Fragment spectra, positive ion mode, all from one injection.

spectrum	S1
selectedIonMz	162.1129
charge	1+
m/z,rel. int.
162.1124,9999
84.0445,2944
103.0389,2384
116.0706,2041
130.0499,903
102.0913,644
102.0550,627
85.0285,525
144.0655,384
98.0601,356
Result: Composition C7H16NO3+; not identified further. Estimated probability 0.98. Retention 0.7 min.

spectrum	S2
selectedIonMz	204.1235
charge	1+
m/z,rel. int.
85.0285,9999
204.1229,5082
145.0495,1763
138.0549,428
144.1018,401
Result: [M]+ of C9H18NO4: Acetylcarnitine, CC(=O)OC(CC(=O)O)C[N+](C)(C)C. Estimated probability 0.97. Retention 0.7 min.
Structure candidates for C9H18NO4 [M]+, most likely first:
  Acetylcarnitine, CC(=O)OC(CC(=O)O)C[N+](C)(C)C (0.97)
  other (0.03)

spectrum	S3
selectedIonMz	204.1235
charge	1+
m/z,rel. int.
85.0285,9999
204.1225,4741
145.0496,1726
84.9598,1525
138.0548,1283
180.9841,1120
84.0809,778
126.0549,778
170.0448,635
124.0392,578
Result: Composition C9H18NO4+; not identified further. Estimated probability 1.00. Retention 0.8 min.

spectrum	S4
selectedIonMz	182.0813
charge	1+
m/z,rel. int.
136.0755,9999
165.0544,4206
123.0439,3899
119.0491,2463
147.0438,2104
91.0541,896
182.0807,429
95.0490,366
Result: Putatively Tyrosine (C9H11NO3, [M+H]+): NC(Cc1ccc(O)cc1)C(=O)O Isomers are not excluded. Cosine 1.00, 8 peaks. Retention 0.9 min.

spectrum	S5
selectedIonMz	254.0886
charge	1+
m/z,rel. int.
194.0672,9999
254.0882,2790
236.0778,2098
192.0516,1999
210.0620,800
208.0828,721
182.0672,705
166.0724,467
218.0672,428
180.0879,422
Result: Ion C9H12N5O4+, likely [M+H]+ of C9H11N5O4; structure open. Class: Pteridines and derivatives. Estimated probability 0.98. Retention 0.9 min.

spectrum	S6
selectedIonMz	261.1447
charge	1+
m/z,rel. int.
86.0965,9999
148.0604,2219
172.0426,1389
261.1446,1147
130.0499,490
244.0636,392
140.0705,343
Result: [M+H]+ of C11H20N2O5. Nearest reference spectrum Leu-Glu, CC(C)CC(N)C(=O)NC(CCC(=O)O)C(=O)O; the fit is partial, so an isomer is as likely. Could also be Isoleucylglutamate (CCC(C)C(N)C(=O)NC(CCC(=O)O)C(=O)O). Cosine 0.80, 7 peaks. Retention 1.0 min.

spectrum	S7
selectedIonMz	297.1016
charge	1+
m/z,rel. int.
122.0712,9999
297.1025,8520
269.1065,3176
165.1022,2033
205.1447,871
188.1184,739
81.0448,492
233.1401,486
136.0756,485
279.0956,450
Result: Composition C12H17N4O3S+; not identified further. Class: Diazines. Estimated probability 0.98. Retention 1.1 min.

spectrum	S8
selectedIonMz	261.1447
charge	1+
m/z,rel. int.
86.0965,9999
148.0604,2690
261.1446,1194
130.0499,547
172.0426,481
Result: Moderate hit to Leu-Glu, C(CCC(=O)O)(NC(=O)C(N)CC(C)C)C(=O)O; C11H20N2O5 as [M+H]+. The formula is firmer than the structure. Could also be Isoleucylglutamate (CCC(C)C(N)C(=O)NC(CCC(=O)O)C(=O)O). Retention 1.1 min.

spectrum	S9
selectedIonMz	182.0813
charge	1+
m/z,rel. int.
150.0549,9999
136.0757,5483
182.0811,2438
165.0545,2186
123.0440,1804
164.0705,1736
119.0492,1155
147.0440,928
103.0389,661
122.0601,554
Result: Composition C9H12NO3+; not identified further. Estimated probability 1.00. Retention 1.1 min.

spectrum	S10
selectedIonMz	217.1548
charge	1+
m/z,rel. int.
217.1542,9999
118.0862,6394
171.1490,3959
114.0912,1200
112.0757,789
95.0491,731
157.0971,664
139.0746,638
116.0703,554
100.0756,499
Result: Ion C10H21N2O3+, likely [M+H]+ of C10H20N2O3; structure open. Class: Carboxylic acids and derivatives. Estimated probability 0.89. Retention 1.2 min.

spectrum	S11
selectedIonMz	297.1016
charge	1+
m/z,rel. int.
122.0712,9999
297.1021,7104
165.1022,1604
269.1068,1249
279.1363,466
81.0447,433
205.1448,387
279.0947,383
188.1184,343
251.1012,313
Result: Composition C12H17N4O3S+; not identified further. Class: Diazines. Estimated probability 0.98. Retention 1.3 min.

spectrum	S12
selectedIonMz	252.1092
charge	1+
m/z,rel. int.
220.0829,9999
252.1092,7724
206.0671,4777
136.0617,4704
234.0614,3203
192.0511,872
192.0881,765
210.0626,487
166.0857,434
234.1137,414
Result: Ion C10H14N5O3+, likely [M+H]+ of C10H13N5O3; structure open. Estimated probability 0.75. Retention 1.3 min.
Structure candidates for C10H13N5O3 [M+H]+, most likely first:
  Deoxyadenosine, Nc1ncnc2c1ncn2C1CC(O)C(CO)O1 (0.20)
  cordycepin, Nc1ncnc2c1ncn2C1OC(CO)CC1O (0.11)
  5'-deoxyadenosine, CC1OC(n2cnc3c(N)ncnc32)C(O)C1O (0.05)
  Oxetanocin A, Nc1ncnc2c1ncn2C1OC(CO)C1CO (0.05)
  other (0.59)

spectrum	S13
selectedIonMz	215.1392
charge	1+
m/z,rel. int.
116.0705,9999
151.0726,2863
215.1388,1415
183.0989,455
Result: Ion C10H19N2O3+, likely [M+H]+ of C10H18N2O3; structure open. Class: Carboxylic acids and derivatives. Estimated probability 0.91. Retention 1.3 min.
Structure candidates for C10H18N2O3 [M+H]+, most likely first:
  Valylproline, CC(C)C(N)C(=O)N1CCCC1C(=O)O (0.15)
  other (0.85)

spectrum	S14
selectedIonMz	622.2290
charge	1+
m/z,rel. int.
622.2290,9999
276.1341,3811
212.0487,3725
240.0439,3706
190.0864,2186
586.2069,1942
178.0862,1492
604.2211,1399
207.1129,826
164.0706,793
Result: Level 4: C29H35F3N5O5S+. Retention 1.3 min.

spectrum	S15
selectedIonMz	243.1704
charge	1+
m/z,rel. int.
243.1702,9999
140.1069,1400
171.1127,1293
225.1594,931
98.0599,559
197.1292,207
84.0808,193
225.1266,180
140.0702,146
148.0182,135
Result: Composition C12H23N2O3+; not identified further. Estimated probability 0.98. Retention 1.3 min.

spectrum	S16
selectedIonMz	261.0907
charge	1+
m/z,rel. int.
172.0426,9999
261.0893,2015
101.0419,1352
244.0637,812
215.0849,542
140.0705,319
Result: Ion C10H17N2O4S+, likely [M+H]+ of C10H16N2O4S; structure open. Class: Carboxylic acids and derivatives. Estimated probability 0.93. Retention 1.3 min.

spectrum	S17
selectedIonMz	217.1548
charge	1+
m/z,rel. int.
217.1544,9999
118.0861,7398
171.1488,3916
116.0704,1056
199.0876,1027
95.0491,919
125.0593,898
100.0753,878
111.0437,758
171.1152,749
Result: Ion C10H21N2O3+, likely [M+H]+ of C10H20N2O3; structure open. Class: Carboxylic acids and derivatives. Estimated probability 0.96. Retention 1.3 min.

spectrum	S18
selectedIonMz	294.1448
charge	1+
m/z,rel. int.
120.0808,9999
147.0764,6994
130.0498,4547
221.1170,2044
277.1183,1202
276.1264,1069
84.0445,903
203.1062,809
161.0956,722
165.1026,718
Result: Tentative: Phe-Gln (C14H19N3O4, [M+H]+), NC(=O)CCC(NC(=O)C(N)Cc1ccccc1)C(=O)O, or a close isomer. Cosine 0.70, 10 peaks. Retention 1.3 min.

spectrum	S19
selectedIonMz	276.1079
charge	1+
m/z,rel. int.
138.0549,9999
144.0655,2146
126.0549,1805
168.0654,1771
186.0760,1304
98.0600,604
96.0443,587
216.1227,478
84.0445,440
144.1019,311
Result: Composition C11H18NO7+; not identified further. Class: Organooxygen compounds. Estimated probability 1.00. Retention 1.4 min.

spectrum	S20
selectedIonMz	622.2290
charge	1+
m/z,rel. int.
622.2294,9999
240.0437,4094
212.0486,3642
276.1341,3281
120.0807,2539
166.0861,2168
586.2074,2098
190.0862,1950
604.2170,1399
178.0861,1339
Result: Precursor ion composition C30H36F3N3O6P+; no structure assigned. Retention 1.5 min.

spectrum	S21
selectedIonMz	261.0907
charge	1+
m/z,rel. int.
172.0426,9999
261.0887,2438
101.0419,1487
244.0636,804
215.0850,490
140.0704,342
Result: Ion C10H17N2O4S+, likely [M+H]+ of C10H16N2O4S; structure open. Class: Carboxylic acids and derivatives. Estimated probability 0.93. Retention 1.5 min.

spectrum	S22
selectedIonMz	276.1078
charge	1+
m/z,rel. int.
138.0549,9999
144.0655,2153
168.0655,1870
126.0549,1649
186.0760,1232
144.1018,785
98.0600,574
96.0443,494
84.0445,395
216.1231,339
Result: Composition C11H18NO7+; not identified further. Class: Organooxygen compounds. Estimated probability 1.00. Retention 1.5 min.

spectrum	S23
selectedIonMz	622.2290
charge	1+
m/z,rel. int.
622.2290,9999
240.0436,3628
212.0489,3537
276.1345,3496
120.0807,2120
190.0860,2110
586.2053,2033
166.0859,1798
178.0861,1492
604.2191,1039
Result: Precursor ion composition C30H36F3N3O6P+; no structure assigned. Retention 1.5 min.

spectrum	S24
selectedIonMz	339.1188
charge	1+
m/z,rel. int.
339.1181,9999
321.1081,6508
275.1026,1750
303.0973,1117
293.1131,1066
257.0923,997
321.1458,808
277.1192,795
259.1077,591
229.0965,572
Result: Ion C15H19N2O7+, likely [M+H]+ of C15H18N2O7; structure open. Estimated probability 0.70. Retention 1.6 min.

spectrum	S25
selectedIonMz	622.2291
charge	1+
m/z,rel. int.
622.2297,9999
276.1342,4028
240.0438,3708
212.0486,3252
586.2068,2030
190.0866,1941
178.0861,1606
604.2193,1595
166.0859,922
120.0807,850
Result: Precursor ion composition C30H36F3N3O6P+; no structure assigned. Retention 1.6 min.

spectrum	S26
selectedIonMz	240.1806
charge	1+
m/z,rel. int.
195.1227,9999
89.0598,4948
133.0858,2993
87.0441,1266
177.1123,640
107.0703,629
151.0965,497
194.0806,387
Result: Ion C10H26NO5+, likely [M+NH4]+ of C10H22O5; structure open. Class: Organooxygen compounds. Estimated probability 0.94. Retention 1.6 min.
Structure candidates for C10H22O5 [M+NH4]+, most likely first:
  3,6,9,12-Tetraoxatetradecan-1-ol, CCOCCOCCOCCOCCO (0.43)
  other (0.57)

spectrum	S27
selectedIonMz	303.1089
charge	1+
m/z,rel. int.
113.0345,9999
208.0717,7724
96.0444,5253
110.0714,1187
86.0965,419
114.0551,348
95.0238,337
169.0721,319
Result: Ion C14H15N4O4+; neutral C14H14N4O4, RDBE 10; structure open. Retention 1.7 min.

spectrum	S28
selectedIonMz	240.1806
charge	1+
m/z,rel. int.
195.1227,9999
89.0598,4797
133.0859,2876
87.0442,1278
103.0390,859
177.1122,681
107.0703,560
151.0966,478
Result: Ion C10H26NO5+, likely [M+NH4]+ of C10H22O5; structure open. Class: Organooxygen compounds. Estimated probability 0.94. Retention 1.7 min.
Structure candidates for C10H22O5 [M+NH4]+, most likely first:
  3,6,9,12-Tetraoxatetradecan-1-ol, CCOCCOCCOCCOCCO (0.43)
  other (0.57)

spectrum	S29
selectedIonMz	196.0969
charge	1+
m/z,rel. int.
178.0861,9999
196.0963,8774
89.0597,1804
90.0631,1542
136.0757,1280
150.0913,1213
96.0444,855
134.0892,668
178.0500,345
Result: Ion C10H14NO3+, likely [M+H]+ of C10H13NO3; structure open. Estimated probability 0.88. Retention 1.8 min.

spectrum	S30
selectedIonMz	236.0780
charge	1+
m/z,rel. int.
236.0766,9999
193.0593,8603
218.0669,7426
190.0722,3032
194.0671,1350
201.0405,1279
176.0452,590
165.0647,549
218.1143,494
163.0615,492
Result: Composition C9H10N5O3+; not identified further. Estimated probability 1.00. Retention 1.8 min.

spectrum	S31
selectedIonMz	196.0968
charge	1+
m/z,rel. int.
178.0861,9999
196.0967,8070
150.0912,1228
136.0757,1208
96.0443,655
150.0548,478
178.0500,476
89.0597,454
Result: Ion C10H14NO3+, likely [M+H]+ of C10H13NO3; structure open. Estimated probability 0.85. Retention 1.9 min.

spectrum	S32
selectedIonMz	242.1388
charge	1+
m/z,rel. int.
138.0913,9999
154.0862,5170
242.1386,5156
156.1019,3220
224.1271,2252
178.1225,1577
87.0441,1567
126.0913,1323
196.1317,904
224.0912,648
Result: Ion C12H20NO4+, likely [M+H]+ of C12H19NO4; structure open. Estimated probability 0.90. Retention 1.9 min.

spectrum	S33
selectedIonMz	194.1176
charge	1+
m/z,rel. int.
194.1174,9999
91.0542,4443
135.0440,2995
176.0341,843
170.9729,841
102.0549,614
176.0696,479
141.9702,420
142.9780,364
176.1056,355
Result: Composition C11H16NO2+; not identified further. Estimated probability 1.00. Retention 1.9 min.
Structure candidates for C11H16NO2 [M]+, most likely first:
  benzyl-(carboxymethyl)-dimethylazanium, C[N+](C)(CC(=O)O)Cc1ccccc1 (0.06)
  (4-carboxyphenyl)methyl-trimethylazanium, C[N+](C)(C)Cc1ccc(C(=O)O)cc1 (0.04)
  other (0.90)

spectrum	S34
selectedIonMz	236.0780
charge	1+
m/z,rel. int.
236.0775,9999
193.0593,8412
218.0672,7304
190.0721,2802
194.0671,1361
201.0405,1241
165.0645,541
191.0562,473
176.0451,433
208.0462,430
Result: Ion C9H10N5O3+, likely [M+H]+ of C9H9N5O3; structure open. Class: Pteridines and derivatives. Estimated probability 0.95. Retention 1.9 min.
Structure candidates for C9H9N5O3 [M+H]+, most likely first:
  2-amino-6-(1-hydroxy-2-oxopropyl)-3H-pteridin-4-one, CC(=O)C(O)c1cnc2nc(N)[nH]c(=O)c2n1 (0.25)
  CC(O)=Cc1nc2c(=O)[nH]c(N)nc2[nH]c1=O (0.07)
  other (0.68)

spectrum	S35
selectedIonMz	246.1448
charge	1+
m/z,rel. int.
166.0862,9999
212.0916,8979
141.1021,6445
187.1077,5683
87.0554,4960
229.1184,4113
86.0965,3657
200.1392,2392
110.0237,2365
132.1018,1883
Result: Ion C10H20N3O4+, likely [M+H]+ of C10H19N3O4; structure open. Class: Carboxylic acids and derivatives. Estimated probability 0.97. Retention 1.9 min.
Structure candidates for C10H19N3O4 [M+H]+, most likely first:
  Asparaginyl-Isoleucine, CCC(C)C(NC(=O)C(N)CC(N)=O)C(=O)O (0.18)
  Asn-Leu, CC(C)CC(NC(=O)C(N)CC(N)=O)C(=O)O (0.04)
  other (0.78)

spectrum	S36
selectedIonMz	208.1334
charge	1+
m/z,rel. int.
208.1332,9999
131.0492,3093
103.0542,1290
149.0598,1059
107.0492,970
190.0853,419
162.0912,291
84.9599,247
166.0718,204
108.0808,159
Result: Composition C12H18NO2+; not identified further. Estimated probability 1.00. Retention 1.9 min.

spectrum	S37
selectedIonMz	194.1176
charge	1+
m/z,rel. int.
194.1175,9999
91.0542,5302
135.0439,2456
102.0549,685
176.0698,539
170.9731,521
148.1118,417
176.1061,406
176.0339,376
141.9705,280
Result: Composition C11H16NO2+; not identified further. Estimated probability 0.99. Retention 2.0 min.

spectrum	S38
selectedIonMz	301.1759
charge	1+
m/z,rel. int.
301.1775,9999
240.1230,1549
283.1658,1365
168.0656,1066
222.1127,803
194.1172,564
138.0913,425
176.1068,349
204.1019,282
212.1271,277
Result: Composition C14H25N2O5+; not identified further. Estimated probability 0.96. Retention 2.0 min.

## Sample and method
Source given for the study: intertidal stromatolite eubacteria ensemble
Acquired on: Q Exactive
Material: pool water (dissolved organic matter)
Site: S10
Setting: stromatolite barrage pool
Method: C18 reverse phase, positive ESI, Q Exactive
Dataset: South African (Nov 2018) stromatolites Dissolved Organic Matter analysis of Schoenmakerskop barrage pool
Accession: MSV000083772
